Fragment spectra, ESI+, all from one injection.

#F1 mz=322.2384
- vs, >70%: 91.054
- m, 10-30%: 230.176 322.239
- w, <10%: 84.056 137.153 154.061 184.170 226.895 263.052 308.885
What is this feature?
The ion is C19H32NO3+. Estimated probability 1.00. Elutes at 281 s.
Assigned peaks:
- 91.054 = C7H7+
- 184.170 = C11H22NO+ (C8H10O2 lost)
- 230.176 = C12H24NO3+ (C7H8 lost)
- 322.239 = C19H32NO3+ precursor

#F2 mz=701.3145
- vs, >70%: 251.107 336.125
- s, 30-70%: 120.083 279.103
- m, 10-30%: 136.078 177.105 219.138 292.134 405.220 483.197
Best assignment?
No confident match or formula. Elutes at 303 s.

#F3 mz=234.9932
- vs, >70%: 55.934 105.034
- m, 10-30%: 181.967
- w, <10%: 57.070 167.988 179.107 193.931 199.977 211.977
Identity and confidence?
No confident match or formula. Elutes at 294 s.

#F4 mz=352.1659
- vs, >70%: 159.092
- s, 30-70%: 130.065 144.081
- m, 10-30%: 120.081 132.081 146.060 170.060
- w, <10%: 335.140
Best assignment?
[M+H]+ of Trp-Phe (C20H21N3O3); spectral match. NC(Cc1c[nH]c2ccccc12)C(=O)NC(Cc1ccccc1)C(=O)O. Belongs to Organic acids and derivatives > Carboxylic acids and derivatives. Elutes at 280 s.
Assigned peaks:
- 120.081 = C8H10N+ phenylalanine immonium
- 130.065 = C9H8N+ indolylmethyl (quinolinium)
- 132.081 = C9H10N+ (piece *Cc1c[nH]c2ccccc12)
- 144.081 = C10H10N+
- 146.060 = C9H8NO+
- 159.092 = C10H11N2+ tryptophan immonium
- 170.060 = C11H8NO+ (C9H14N2O2 lost)

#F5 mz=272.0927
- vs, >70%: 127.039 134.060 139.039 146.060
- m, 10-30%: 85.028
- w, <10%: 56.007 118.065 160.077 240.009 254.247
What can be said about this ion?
Likely formula C15H13NO4 ([M+H]+, ion C15H14NO4+). Estimated probability 0.73. Elutes at 293 s.
Possible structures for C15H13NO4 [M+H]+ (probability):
- 19% Cc1oc(CN2Cc3ccccc3C2=O)cc1C(=O)O
- 4% Cc1oc(C(=O)O)cc1CN1Cc2ccccc2C1=O
- 3% Cc1oc(CN2C(=O)Cc3ccccc32)cc1C(=O)O
- 74% not listed
Assigned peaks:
- 85.028 = C4H5O2+ (C11H9NO2 lost)
- 118.065 = C8H8N+ (C7H6O4 lost)
- 127.039 = C6H7O3+ (C9H7NO lost)
- 134.060 = C8H8NO+ (C7H6O3 lost)
- 139.039 = C7H7O3+ (C8H7NO lost)
- 146.060 = C9H8NO+ (C6H6O3 lost)

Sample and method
Species: Burkholderia
Acquired on: Orbitrap ID-X
Genotype: empty vector control
Method: Orbitrap ID-X LC-MS/MS
Extract: butanol
Project: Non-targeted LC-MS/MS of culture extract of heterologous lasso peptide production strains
